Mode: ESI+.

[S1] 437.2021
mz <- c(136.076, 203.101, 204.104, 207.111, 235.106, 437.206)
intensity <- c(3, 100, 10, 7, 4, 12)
C20H29N4O7+; most likely C20H28N4O7 as [M+H]+. No structure assigned. Likely class: Polypeptides. Retention time: 50 s.
Structure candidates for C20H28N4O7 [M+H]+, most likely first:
CC(N)C(=O)NC(Cc1ccc(O)cc1)C(=O)N1CCCC1C(=O)NC(CO)C(=O)O (in silico) (21%)
something else (79%)

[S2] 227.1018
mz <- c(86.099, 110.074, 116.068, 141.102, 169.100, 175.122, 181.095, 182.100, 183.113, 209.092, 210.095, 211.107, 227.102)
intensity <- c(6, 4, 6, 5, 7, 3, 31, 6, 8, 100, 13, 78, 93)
Tentative composition C10H15N2O4+. Retention time: 52 s.
Structure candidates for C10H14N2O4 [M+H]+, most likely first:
Cyclo(Pro-Glu), O=C(O)CCC1NC(=O)C2CCCN2C1=O (35%)
something else (65%)

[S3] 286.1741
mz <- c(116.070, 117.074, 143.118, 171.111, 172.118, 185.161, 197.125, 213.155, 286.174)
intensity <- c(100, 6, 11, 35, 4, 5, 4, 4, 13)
C13H24N3O4+; most likely C13H23N3O4 as [M+H]+. No structure assigned. Retention time: 53 s.
Structure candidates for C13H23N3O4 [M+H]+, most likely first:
Ala-Val-Pro, CC(N)C(=O)NC(C(=O)N1CCCC1C(=O)O)C(C)C (5%)
CC(C)CC(N)C(=O)NCC(=O)N1CCCC1C(=O)O (5%)
Gly-Leu-Pro, CC(C)CC(NC(=O)CN)C(=O)N1CCCC1C(=O)O (4%)
something else (86%)

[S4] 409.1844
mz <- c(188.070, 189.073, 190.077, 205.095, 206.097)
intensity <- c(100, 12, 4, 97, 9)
Composition C22H25N4O4+; not identified further. Likely class: Indoles and derivatives. Retention time: 62 s.

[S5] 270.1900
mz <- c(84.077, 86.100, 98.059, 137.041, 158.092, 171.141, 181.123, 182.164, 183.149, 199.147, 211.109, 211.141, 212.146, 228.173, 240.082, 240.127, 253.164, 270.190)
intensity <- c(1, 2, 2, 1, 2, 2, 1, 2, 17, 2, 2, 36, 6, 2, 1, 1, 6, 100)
C12H24N5O2+; most likely C12H23N5O2 as [M+H]+. No structure assigned. Likely class: Carboxylic acids and derivatives. Retention time: 62 s.
Structure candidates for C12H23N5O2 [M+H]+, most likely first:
cyclo(L-Leu-Arg), CC(C)CC1NC(=O)C(CCCNC(=N)N)NC1=O (36%)
CCC(C)C1NC(=O)C(CCCNC(=N)N)NC1=O (in silico) (8%)
something else (56%)

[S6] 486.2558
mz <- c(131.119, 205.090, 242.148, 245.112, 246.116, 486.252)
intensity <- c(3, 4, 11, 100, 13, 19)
Composition C21H36N5O8+; not identified further. Retention time: 64 s.

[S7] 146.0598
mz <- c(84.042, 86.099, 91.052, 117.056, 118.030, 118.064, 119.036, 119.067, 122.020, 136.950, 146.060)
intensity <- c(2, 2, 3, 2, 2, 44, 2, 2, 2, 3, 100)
Composition C9H8NO+; not identified further. Retention time: 66 s.

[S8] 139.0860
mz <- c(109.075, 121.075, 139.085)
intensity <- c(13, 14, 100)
C7H11N2O+; most likely C7H10N2O as [M+H]+. No structure assigned. Retention time: 67 s.

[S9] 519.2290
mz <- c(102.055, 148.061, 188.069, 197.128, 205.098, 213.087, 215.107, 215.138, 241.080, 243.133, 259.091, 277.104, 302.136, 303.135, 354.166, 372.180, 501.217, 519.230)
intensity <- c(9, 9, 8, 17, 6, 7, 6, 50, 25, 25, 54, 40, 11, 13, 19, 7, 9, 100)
C21H35N4O11+; most likely C21H34N4O11 as [M+H]+. No structure assigned. Likely class: Polypeptides. Retention time: 71 s.

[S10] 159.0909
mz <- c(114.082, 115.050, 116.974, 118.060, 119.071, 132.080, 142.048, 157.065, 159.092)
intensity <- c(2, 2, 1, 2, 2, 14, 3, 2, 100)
C10H11N2+; most likely C10H10N2 as [M+H]+. No structure assigned. Retention time: 71 s.
Structure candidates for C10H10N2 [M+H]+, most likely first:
6-methyl-5,7-dihydrocyclopenta[b]pyridine-6-carbonitrile, CC1(C#N)Cc2cccnc2C1 (12%)
1,2,3,4-tetrahydroisoquinoline-4-carbonitrile, N#CC1CNCc2ccccc21 (4%)
4-(isocyanomethylidene)-1,5,6,7-tetrahydroindole, [C-]#[N+]C=C1CCCc2[nH]ccc21 (4%)
something else (80%)

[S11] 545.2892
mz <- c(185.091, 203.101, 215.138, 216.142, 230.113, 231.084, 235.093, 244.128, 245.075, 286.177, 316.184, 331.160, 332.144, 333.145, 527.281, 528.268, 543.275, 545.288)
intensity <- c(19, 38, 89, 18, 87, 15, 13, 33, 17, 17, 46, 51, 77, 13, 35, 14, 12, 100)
C23H41N6O9+; most likely C23H40N6O9 as [M+H]+. No structure assigned. Retention time: 85 s.
Structure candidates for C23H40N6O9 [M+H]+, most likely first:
CC(C)C(NC(=O)C1CCCN1C(=O)C(NC(=O)C(CCC(N)=O)NC(=O)C(N)C(C)O)C(C)O)C(=O)O (in silico) (11%)
CCC(C)C(N)C(=O)NC(C(=O)NC(C(=O)NC(CC(N)=O)C(=O)N1CCCC1C(=O)O)C(C)O)C(C)O (9%)
something else (80%)

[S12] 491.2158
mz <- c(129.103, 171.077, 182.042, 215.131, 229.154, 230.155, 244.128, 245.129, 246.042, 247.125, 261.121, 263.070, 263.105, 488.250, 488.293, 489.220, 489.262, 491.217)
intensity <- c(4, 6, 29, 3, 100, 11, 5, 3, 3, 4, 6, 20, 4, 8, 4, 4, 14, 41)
C20H35N4O8S+; most likely C20H34N4O8S as [M+H]+. No structure assigned. Likely class: Polypeptides. Retention time: 110 s.
Structure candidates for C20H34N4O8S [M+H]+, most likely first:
CC(C)CC(NC(=O)C1CCCN1C(=O)C(CC(=O)O)NC(=O)C(N)CCS(C)=O)C(=O)O (in silico) (6%)
CCC(C)C(NC(=O)C1CCCN1C(=O)C(CCS(C)=O)NC(=O)C(N)CC(=O)O)C(=O)O (in silico) (5%)
something else (89%)

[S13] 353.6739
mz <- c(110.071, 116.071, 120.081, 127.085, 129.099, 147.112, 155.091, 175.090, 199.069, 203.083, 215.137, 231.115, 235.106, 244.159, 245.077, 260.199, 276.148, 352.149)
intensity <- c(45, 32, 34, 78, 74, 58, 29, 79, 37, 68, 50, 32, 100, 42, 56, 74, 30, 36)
Not annotated. Retention time: 114 s.

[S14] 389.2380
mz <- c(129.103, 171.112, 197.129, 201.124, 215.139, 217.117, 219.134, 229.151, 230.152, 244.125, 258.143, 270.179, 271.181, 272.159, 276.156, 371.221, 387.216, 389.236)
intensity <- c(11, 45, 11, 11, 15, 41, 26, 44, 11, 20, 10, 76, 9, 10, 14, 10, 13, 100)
C17H33N4O6+; most likely C17H32N4O6 as [M+H]+. No structure assigned. Retention time: 119 s.
Structure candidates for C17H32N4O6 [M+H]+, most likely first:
CC(N)C(=O)NC(C(=O)NC(C(=O)NC(C(=O)O)C(C)O)C(C)C)C(C)C (6%)
CC(C)CC(N)C(=O)NCC(=O)NC(C(=O)NC(C(=O)O)C(C)O)C(C)C (in silico) (4%)
something else (90%)

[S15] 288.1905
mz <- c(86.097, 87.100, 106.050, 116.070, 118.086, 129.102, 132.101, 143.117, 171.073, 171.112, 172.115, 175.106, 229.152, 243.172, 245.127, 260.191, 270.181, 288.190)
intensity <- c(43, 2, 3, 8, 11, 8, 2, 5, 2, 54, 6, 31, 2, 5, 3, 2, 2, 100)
C13H26N3O4+; most likely C13H25N3O4 as [M+H]+. No structure assigned. Retention time: 126 s.
Structure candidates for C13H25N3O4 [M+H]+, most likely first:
Ile-Gly-Val, CCC(C)C(N)C(=O)NCC(=O)NC(C(=O)O)C(C)C (5%)
Leu-Gly-Val, CC(C)CC(N)C(=O)NCC(=O)NC(C(=O)O)C(C)C (5%)
something else (90%)

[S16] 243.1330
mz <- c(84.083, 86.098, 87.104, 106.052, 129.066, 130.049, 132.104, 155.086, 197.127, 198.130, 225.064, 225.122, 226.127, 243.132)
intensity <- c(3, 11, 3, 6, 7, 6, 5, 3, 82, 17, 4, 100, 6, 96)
C11H19N2O4+; most likely C11H18N2O4 as [M+H]+. No structure assigned. Retention time: 128 s.

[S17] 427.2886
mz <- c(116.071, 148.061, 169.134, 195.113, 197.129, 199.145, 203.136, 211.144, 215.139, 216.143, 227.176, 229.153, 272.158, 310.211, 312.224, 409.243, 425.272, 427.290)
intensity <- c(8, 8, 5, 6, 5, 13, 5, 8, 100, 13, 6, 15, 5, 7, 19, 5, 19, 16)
C21H39N4O5+; most likely C21H38N4O5 as [M+H]+. No structure assigned. Retention time: 159 s.

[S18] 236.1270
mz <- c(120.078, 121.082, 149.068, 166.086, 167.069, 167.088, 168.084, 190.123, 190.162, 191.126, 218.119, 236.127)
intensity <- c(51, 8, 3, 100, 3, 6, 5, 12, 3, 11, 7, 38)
Tentative composition C13H18NO3+. Likely class: Carboxylic acids and derivatives. Retention time: 207 s.
Structure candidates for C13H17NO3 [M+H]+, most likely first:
2-(2-methylpropanoylamino)-3-phenylpropanoic acid, CC(C)C(=O)NC(Cc1ccccc1)C(=O)O (29%)
Phe-C4:0, CCCC(=O)NC(Cc1ccccc1)C(=O)O (16%)
something else (55%)

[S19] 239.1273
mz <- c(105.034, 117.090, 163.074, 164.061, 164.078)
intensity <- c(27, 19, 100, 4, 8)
C13H19O4+; most likely C13H18O4 as [M+H]+. No structure assigned. Likely class: Benzene and substituted derivatives. Retention time: 247 s.
Structure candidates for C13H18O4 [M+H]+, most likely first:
1-(2-hydroxypropoxy)propan-2-yl benzoate, CC(O)COCC(C)OC(=O)c1ccccc1 (30%)
3-(3-hydroxypropoxy)propyl benzoate, O=C(OCCCOCCCO)c1ccccc1 (12%)
2-(2-hydroxypropoxy)propyl benzoate, CC(O)COC(C)COC(=O)c1ccccc1 (6%)
1-(1-hydroxypropan-2-yloxy)propan-2-yl benzoate, CC(CO)OCC(C)OC(=O)c1ccccc1 (6%)
2-(1-hydroxypropan-2-yloxy)propyl benzoate, CC(CO)OC(C)COC(=O)c1ccccc1 (3%)
something else (43%)

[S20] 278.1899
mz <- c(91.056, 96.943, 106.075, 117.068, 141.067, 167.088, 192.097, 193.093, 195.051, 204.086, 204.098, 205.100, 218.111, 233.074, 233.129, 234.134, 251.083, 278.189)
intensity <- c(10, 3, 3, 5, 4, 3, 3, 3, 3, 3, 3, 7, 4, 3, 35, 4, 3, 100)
Composition C20H24N+; not identified further. Retention time: 247 s.

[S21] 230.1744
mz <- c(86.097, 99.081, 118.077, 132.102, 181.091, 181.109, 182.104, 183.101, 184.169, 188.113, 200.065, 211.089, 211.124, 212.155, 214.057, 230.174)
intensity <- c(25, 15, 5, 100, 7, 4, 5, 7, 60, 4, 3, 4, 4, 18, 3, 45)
C12H24NO3+; most likely C12H23NO3 as [M+H]+. No structure assigned. Likely class: Carboxylic acids and derivatives. Retention time: 251 s.

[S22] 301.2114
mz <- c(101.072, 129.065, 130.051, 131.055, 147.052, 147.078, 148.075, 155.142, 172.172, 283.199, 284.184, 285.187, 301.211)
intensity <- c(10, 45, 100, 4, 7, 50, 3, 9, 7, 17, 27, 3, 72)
C15H29N2O4+; most likely C15H28N2O4 as [M+H]+. No structure assigned. Likely class: Carboxylic acids and derivatives. Retention time: 257 s.
Structure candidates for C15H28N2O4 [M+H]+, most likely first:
Gln-C10:0, CCCCCCCCCC(=O)NC(CCC(N)=O)C(=O)O (30%)
something else (70%)

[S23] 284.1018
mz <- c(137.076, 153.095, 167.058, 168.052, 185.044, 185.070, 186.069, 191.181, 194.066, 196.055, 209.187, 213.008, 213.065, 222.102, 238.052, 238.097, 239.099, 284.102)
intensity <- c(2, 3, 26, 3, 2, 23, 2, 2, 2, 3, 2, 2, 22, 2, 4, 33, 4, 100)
C15H14N3O3+; most likely C15H13N3O3 as [M+H]+. No structure assigned. Retention time: 257 s.
Structure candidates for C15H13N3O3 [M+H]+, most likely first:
2-(9H-pyrido[3,4-b]indole-3-carbonylamino)propanoic acid, CC(NC(=O)c1cc2c(cn1)[nH]c1ccccc12)C(=O)O (29%)
CC(NC(=O)c1nccc2c1[nH]c1ccccc12)C(=O)O (in silico) (15%)
something else (56%)

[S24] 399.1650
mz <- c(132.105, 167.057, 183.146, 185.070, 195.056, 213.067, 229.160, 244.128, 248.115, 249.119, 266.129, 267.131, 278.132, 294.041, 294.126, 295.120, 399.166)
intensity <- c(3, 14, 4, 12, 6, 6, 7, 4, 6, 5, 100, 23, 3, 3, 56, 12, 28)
C20H23N4O5+; most likely C20H22N4O5 as [M+H]+. No structure assigned. Retention time: 258 s.
Structure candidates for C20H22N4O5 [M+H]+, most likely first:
CC(C)C(NC(=O)c1cc2c(cn1)[nH]c1ccccc12)C(=O)NC(CO)C(=O)O (in silico) (22%)
something else (78%)

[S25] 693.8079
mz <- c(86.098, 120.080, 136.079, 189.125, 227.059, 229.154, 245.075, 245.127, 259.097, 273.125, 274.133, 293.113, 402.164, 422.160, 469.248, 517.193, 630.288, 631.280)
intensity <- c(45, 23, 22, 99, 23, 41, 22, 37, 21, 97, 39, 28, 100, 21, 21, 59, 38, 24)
Not annotated. Retention time: 267 s.

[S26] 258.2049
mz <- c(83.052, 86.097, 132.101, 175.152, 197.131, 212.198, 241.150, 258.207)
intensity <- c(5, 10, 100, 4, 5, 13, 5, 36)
C14H28NO3+; most likely C14H27NO3 as [M+H]+. No structure assigned. Likely class: Carboxylic acids and derivatives. Retention time: 299 s.
Structure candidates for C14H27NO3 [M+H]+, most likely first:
Leu-C8:0, CCCCCCCC(=O)NC(CC(C)C)C(=O)O (14%)
3-methyl-2-(octanoylamino)pentanoic acid, CCCCCCCC(=O)NC(C(=O)O)C(C)CC (in silico) (6%)
something else (80%)

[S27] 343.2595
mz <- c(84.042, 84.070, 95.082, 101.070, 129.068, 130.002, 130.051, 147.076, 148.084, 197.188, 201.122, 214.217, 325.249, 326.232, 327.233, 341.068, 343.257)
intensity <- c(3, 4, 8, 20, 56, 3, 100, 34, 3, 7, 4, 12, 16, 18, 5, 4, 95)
C18H35N2O4+; most likely C18H34N2O4 as [M+H]+. No structure assigned. Likely class: Carboxylic acids and derivatives. Retention time: 311 s.

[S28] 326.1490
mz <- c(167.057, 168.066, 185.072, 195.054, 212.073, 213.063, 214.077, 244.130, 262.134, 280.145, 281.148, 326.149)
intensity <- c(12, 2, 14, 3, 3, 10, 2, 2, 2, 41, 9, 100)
C18H20N3O3+; most likely C18H19N3O3 as [M+H]+. No structure assigned. Retention time: 318 s.
Structure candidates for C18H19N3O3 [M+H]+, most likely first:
CCC(C)C(NC(=O)c1cc2c(cn1)[nH]c1ccccc12)C(=O)O (12%)
CCC(C)C(NC(=O)c1nccc2c1[nH]c1ccccc12)C(=O)O (in silico) (9%)
CC(C)CC(NC(=O)c1cc2c(cn1)[nH]c1ccccc12)C(=O)O (5%)
something else (74%)

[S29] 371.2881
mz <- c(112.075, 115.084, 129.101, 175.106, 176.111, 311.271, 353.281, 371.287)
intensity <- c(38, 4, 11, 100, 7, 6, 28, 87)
C20H39N2O4+; most likely C20H38N2O4 as [M+H]+. No structure assigned. Likely class: Carboxylic acids and derivatives. Retention time: 321 s.
Structure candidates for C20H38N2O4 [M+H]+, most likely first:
CCCCCCCCCCCCC(=O)NC(CCCNC(C)=O)C(=O)O (in silico) (15%)
CCCCCCCCCCCCC(=O)NCCCC(NC(C)=O)C(=O)O (in silico) (7%)
something else (78%)

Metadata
Sample origin: Staphylococcus epidermidis
MS platform: maXis
Sample: extract: methanol; medium: Tryptic Soy Broth; setting: healthy human skin isolate; material: bacterial culture supernatant extract
Study: Staphylococcus healthy skin isolates
